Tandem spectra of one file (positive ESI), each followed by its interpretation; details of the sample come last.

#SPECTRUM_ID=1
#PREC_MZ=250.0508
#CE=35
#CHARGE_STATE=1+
  76.0269   759
  100.8683   615
  160.9668   2795 C3H6KO3S+ (C4H11NO lost)
  250.0507   9999 C7H17KNO4S+ precursor
//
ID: The ion is C7H17KNO4S+. This ion alone may not settle the call. RT = 57 s

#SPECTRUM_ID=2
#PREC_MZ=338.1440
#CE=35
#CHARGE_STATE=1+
  55.0186   406 C3H3O+
  69.0706   348
  83.0861   316
  97.1017   229
  99.0444   9999 C5H7O2+
  117.0185   254
  321.3147   221
//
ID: The ion is C13H24NO9+. RT = 89 s

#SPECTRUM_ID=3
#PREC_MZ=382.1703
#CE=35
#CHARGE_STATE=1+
  55.0186   536 C3H3O+
  59.0499   544 C3H7O+
  99.0444   9999 C5H7O2+
  115.0755   329
  117.0184   730 C4H5O4+
  221.1798   222
//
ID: Tentative composition C15H28NO10+. RT = 92 s

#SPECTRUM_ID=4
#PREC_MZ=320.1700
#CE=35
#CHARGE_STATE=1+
  55.0186   498 C3H3O+
  72.0451   398
  99.0444   9999 C5H7O2+
  116.0708   222
  320.1699   438 C14H26NO7+ precursor
//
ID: The ion is C14H26NO7+. RT = 103 s

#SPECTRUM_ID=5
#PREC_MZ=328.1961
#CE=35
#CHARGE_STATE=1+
  73.0290   581 C3H5O2+
  89.0603   1533 C4H9O2+
  99.0445   9999 C5H7O2+
  114.0916   6650
  117.0548   348
  131.1180   494
  133.0859   745 C6H13O3+
  151.0963   242
  161.0809   1110 C7H13O4+
  177.1121   225
  195.1229   526 C8H19O5+
  205.1069   261
  227.1750   608
  228.1589   277
  244.2022   260
  283.1750   341
  311.1690   569
  311.2335   275
//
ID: The ion is C13H30NO8+. Class: Carboxylic acids and derivatives. RT = 106 s

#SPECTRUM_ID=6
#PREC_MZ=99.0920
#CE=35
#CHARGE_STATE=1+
  55.0186   956
  58.0659   9999 C3H8N+ (C2H3N lost)
  99.0921   3315 C5H11N2+ precursor
//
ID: The ion is C5H11N2+. RT = 108 s

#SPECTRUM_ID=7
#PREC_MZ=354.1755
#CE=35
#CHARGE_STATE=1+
  55.0185   424 C3H3O+
  59.0498   1160 C3H7O+
  69.0341   746 C4H5O+
  69.0704   441 C5H9+
  73.0291   2102 C3H5O2+
  83.0860   458 C6H11+
  87.0445   635 C4H7O2+
  89.0603   2778 C4H9O2+
  97.0287   633 C5H5O2+
  99.0445   6396 C5H7O2+
  115.0392   1589 C5H7O3+
  117.0183   817 C4H5O4+
  117.0548   898 C5H9O3+
  117.0913   583 C6H13O2+
  133.0859   1001 C6H13O3+
  141.0547   1736 C7H9O3+
  143.0338   953 C6H7O4+
  143.0698   308
  169.0494   417 C8H9O4+
  177.1119   1079 C8H17O4+
  187.0601   9999 C8H11O5+
  217.9134   301
  231.0861   1067
  249.0961   486
  291.1435   594
  309.2269   907
  319.1380   1594
  337.1491   2546 C14H25O9+ (NH3 lost)
//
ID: C14H28NO9+; most likely C14H24O9 as [M+NH4]+. No structure assigned. RT = 110 s

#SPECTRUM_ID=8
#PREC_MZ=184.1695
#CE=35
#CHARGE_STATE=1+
  54.9014   139
  57.0705   131 C4H9+
  63.9882   133
  67.0548   181 C5H7+
  69.0704   360 C5H9+
  72.0626   112
  75.9033   128
  81.0704   229 C6H9+
  83.0858   201 C6H11+
  86.0607   167 C4H8NO+ (C7H14 lost)
  96.0811   134 C6H10N+ (C5H12O lost)
  98.0970   155 C6H12N+ (C5H10O lost)
  102.0917   3095 C5H12NO+ (C6H10 lost)
  111.0555   217
  137.9709   166
  149.1327   166 C11H17+ (H2O + NH3 lost)
  184.1695   9999 C11H22NO+ precursor
//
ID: The ion is C11H22NO+. RT = 114 s

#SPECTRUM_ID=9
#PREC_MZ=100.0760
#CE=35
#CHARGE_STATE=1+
  55.0550   74 C4H7+ (CH3NO lost)
  57.0706   80 C4H9+ (HNCO lost)
  58.0295   216 C2H4NO+ (C3H6 lost)
  58.0659   216 C3H8N+ (C2H2O lost)
  59.0692   199
  69.0342   184 C4H5O+ (CH5N lost)
  72.0450   206 C3H6NO+ (C2H4 lost)
  82.0657   249 C5H8N+ (H2O lost)
  83.0497   234 C5H7O+ (NH3 lost)
  83.0861   80
  98.0605   51
  100.0761   9999 C5H10NO+ precursor
//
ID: The ion is C5H10NO+. May be an in-source fragment. RT = 123 s

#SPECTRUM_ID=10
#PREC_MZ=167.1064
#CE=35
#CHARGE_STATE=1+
  57.0342   669 C3H5O+
  71.0496   751 C4H7O+ (C6H8O lost)
  79.0547   1860 C6H7+ (C4H8O2 lost)
  81.0342   666 C5H5O+ (C5H10O lost)
  81.0705   4014 C6H9+ (C4H6O2 lost)
  85.0652   1459 C5H9O+ (C5H6O lost)
  91.0547   902 C7H7+ (C3H8O2 lost)
  93.0702   1553 C7H9+ (C3H6O2 lost)
  95.0494   736 C6H7O+ (C4H8O lost)
  95.0859   1524 C7H11+ (C3H4O2 lost)
  97.0651   635 C6H9O+ (C4H6O lost)
  97.1014   1524 C7H13+ (C3H2O2 lost)
  105.0700   1147 C8H9+ (C2H6O2 lost)
  107.0858   7605 C8H11+ (C2H4O2 lost)
  109.0651   9999 C7H9O+ (C3H6O lost)
  111.0807   826 C7H11O+ (C3H4O lost)
  121.1013   3065 C9H13+ (CH2O2 lost)
  123.0806   3157 C8H11O+ (C2H4O lost)
  125.0599   617 C7H9O2+ (C3H6 lost)
  125.0962   4594 C8H13O+ (C2H2O lost)
  131.0856   2934 C10H11+ (2 H2O lost)
  139.0866   617
  139.1116   679 C9H15O+ (CO lost)
  143.9641   647
  149.0234   672
  149.0596   789
  149.0962   4799 C10H13O+ (H2O lost)
  167.1066   9765 C10H15O2+ precursor
//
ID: C10H15O2+; most likely C10H14O2 as [M+H]+. No structure assigned. RT = 123 s

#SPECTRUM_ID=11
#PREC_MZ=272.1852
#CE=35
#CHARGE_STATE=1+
  53.8964   188
  58.0659   8417 C3H8N+
  78.9079   202
  81.0705   1126 C6H9+
  84.0812   657 C5H10N+
  95.9532   200
  115.0390   537 C5H7O3+
  116.0338   222
  123.1169   1877 C9H15+
  140.0422   214
  140.1433   637 C9H18N+
  206.1018   215
  210.1853   292
  218.9464   1064
  231.0062   388
  254.2483   471
  272.1853   9999 C14H26NO4+ precursor
//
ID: C14H26NO4+; most likely C14H25NO4 as [M+H]+. No structure assigned. Class: Fatty Acyls. RT = 125 s.
Possible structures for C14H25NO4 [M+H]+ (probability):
  COC(=O)CCC(=O)OC1CC(C)(C)NC(C)(C)C1 (25%)
  CC1(C)CC(OC(=O)CCCC(=O)O)CC(C)(C)N1 (23%)
  CC(CC(=O)OC1CC(C)(C)NC(C)(C)C1)C(=O)O (4%)
  something else (48%)

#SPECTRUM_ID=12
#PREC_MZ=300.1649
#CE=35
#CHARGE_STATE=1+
  62.0607   452
  73.0291   1089 C3H5O2+
  87.0446   1969 C4H7O2+
  89.0602   8593 C4H9O2+
  99.0444   1377 C5H7O2+
  107.0707   355
  114.0915   1636
  126.9460   250
  127.0812   251
  130.0861   316
  133.0495   9999 C5H9O4+
  133.0860   3759 C6H13O3+
  151.0964   316
  177.1124   1716 C8H17O4+
  195.1227   3791 C8H19O5+
  239.1484   320
  247.1179   973 C11H19O6+ (2 H2O + NH3 lost)
  270.2638   231
  283.1385   4223 C11H23O8+ (NH3 lost)
  283.1747   4292
//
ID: C11H26NO8+; most likely C11H22O8 as [M+NH4]+. No structure assigned. RT = 134 s.
Possible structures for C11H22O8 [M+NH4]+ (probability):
  O=C(OCCOCCOCCOCCO)C(O)CO (in silico) (16%)
  O=C(O)OCCOCCOCCOCCOCCO (6%)
  something else (78%)

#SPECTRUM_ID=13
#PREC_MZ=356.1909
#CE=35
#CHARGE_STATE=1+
  55.0186   415 C3H3O+
  73.0291   820 C3H5O2+
  89.0602   487 C4H9O2+
  99.0445   9999 C5H7O2+
  114.0916   1289
  117.0548   3530 C5H9O3+
  161.0810   298
  189.0758   942 C8H13O5+
  249.1330   479 C11H21O6+
  321.1538   303
  338.2440   411
  339.1640   597
//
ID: The ion is C14H30NO9+. Class: Carboxylic acids and derivatives. RT = 135 s

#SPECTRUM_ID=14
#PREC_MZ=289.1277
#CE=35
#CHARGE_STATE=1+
  55.0186   387
  59.0498   748 C3H7O+
  81.0341   275
  83.0497   9999 C5H7O+
  85.0290   215
  95.0497   818 C6H7O+
  99.0444   1081 C5H7O2+
  113.0234   651 C5H5O3+
  113.0599   2148 C6H9O2+
  127.0389   1830 C6H7O3+
  155.0337   4470 C7H7O4+
  167.0702   359
  171.0651   2336 C8H11O4+
  173.0444   5097 C7H9O5+
  185.0444   454 C8H9O5+
  185.0805   580 C9H13O4+
  213.0756   3486 C10H13O5+ (C3H8O2 lost)
  231.0860   1242 C10H15O6+ (C3H6O lost)
  243.1227   1511 C12H19O5+ (CH2O2 lost)
  271.1169   364
  272.0284   392
  289.1276   7675 C13H21O7+ precursor
//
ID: C13H21O7+; most likely C13H20O7 as [M+H]+. No structure assigned. RT = 136 s.
Possible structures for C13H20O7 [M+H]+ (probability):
  CC1(C)OCC(C2OC(=O)C3(CO)OC(C)(C)OC23)O1 (20%)
  CC1(C)OC2OC(COC=O)C3OC(C)(C)OC3C2O1 (8%)
  CC1(C)OCC(C2OC(=O)C(O)C3OC(C)(C)OC23)O1 (7%)
  something else (65%)

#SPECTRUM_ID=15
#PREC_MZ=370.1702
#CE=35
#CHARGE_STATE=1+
  73.0291   5307 C3H5O2+
  89.0602   707 C4H9O2+
  99.0445   341
  113.0236   319
  133.0859   282
  139.0389   370
  141.0546   348
  157.0496   752 C7H9O4+
  185.0444   9999 C8H9O5+
  247.0813   207
  289.1280   500 C13H21O7+ (CH7NO3 lost)
  317.1228   244
  335.1333   4531
//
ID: C14H28NO10+; most likely C14H24O10 as [M+NH4]+. No structure assigned. RT = 140 s

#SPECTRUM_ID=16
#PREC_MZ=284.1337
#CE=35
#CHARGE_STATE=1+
  55.0186   265
  73.0291   2043 C3H5O2+
  89.0602   1570 C4H9O2+
  99.0445   9999 C5H7O2+
  117.0184   3864 C4H5O4+
  117.0548   1400 C5H9O3+
  133.0860   428 C6H13O3+
  161.0808   1120 C7H13O4+
  239.1388   425
  249.0968   689 C10H17O7+ (H2O + NH3 lost)
  249.1331   1550
  267.1075   1095 C10H19O8+ (NH3 lost)
  267.1436   1404
//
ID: The ion is C10H22NO8+. Class: Carboxylic acids and derivatives. RT = 143 s

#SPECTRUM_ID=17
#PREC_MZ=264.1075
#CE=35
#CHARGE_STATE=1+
  59.0498   574 C3H7O+
  62.9015   476
  78.8702   475
  91.0548   492 C7H7+
  97.0289   709 C5H5O2+
  99.0445   1673 C5H7O2+
  115.0391   3476 C5H7O3+
  125.0233   654 C6H5O3+
  143.0340   2164 C6H7O4+
  148.1122   1705
  161.0451   715 C6H9O5+
  171.0289   1360 C7H7O5+ (C3H11NO2 lost)
  183.0652   1377 C9H11O4+ (CH7NO3 lost)
  189.0392   2191 C7H9O6+ (C3H9NO lost)
  194.1176   820
  218.9437   1817
  229.0704   9999 C10H13O6+ (H2O + NH3 lost)
  264.1076   734 C10H18NO7+ precursor
//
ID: C10H18NO7+; most likely C10H14O7 as [M+NH4]+. No structure assigned. RT = 149 s

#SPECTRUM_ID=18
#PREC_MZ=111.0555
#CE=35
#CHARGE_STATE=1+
  56.9916   106
  64.0424   98
  69.0454   1269 C3H5N2+ (C2H2O lost)
  70.0406   162
  70.0658   988
  81.9253   104
  83.0609   202 C4H7N2+ (CO lost)
  93.0452   4858 C5H5N2+ (H2O lost)
  94.0655   137
  96.0685   120
  111.0555   9999 C5H7N2O+ precursor
//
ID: C5H7N2O+; most likely C5H6N2O as [M+H]+. No structure assigned. Class: Organooxygen compounds. RT = 161 s.
Possible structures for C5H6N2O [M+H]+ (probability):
  1-(1H-imidazol-5-yl)ethanone, CC(=O)c1cnc[nH]1 (16%)
  something else (84%)

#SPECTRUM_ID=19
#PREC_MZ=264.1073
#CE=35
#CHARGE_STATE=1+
  58.0095   714
  59.0498   1256 C3H7O+
  64.0363   959
  78.9718   742
  87.0447   870 C4H7O2+
  97.0285   1016 C5H5O2+
  99.0445   1629 C5H7O2+
  101.0488   693
  115.0394   4052 C5H7O3+
  125.0235   926 C6H5O3+
  138.9492   768
  143.0341   1825 C6H7O4+
  148.1123   3916
  151.0023   850
  155.0703   927 C8H11O3+
  168.0301   787 C7H6NO4+ (C3H12O3 lost)
  171.0290   2445 C7H7O5+ (C3H11NO2 lost)
  183.0652   976 C9H11O4+ (CH7NO3 lost)
  189.0392   1971 C7H9O6+ (C3H9NO lost)
  194.1180   2164
  212.1711   860
  229.0706   9999 C10H13O6+ (H2O + NH3 lost)
  264.1087   1396 C10H18NO7+ precursor
//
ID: C10H18NO7+; most likely C10H14O7 as [M+NH4]+. No structure assigned. RT = 175 s

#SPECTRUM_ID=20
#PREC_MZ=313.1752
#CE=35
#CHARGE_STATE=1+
  56.0503   2041 C3H6N+
  83.0861   1359 C6H11+
  91.0547   8402 C7H7+
  136.1125   973 C9H14N+
  148.1121   1693 C10H14N+
  149.0232   2307 C8H5O3+
  150.1952   915
  165.1386   1535 C10H17N2+
  166.1230   1263 C10H16NO+
  176.1069   3415 C11H14NO+
  182.1181   1057 C10H16NO2+
  193.1337   6640 C11H17N2O+
  221.1284   2015 C12H17N2O2+ (C3H8O3 lost)
  239.1393   1742 C12H19N2O3+ (C3H6O2 lost)
  243.1490   1682
  254.9932   1019
  266.7960   1058
  295.1652   2096 C15H23N2O4+ (H2O lost)
  295.2743   1640
  313.1752   9999 C15H25N2O5+ precursor
//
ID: Tentative composition C15H25N2O5+. RT = 280 s

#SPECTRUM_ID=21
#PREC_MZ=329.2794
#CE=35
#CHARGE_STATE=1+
  51.0527   497
  57.0707   634 C4H9+
  63.9945   606 C4O+•
  156.1386   597 C9H18NO+
  276.2327   2685 C18H30NO+ (2 H2O + NH3 lost)
  293.2588   3503 C18H33N2O+ (2 H2O lost)
  294.2428   610 C18H32NO2+ (H2O + NH3 lost)
  301.9966   778
  311.2690   1041
  329.2797   9999 C18H37N2O3+ precursor
//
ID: The ion is C18H37N2O3+. RT = 289 s

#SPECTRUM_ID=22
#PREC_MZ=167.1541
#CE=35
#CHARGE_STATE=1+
  81.0704   178 C6H9+ (C4H10N2 lost)
  100.0247   172
  107.0858   556 C8H11+ (C2H8N2 lost)
  121.1013   153 C9H13+ (CH6N2 lost)
  139.0864   156
  139.1229   289 C8H15N2+ (C2H4 lost)
  149.0233   276
  149.0961   193
  163.0196   175
  167.1542   9999 C10H19N2+ precursor
//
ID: The ion is C10H19N2+. RT = 305 s

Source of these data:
Mass spectrometer: Q Exactive
Run type: blank
Method: HILIC positive mode DDA
Study: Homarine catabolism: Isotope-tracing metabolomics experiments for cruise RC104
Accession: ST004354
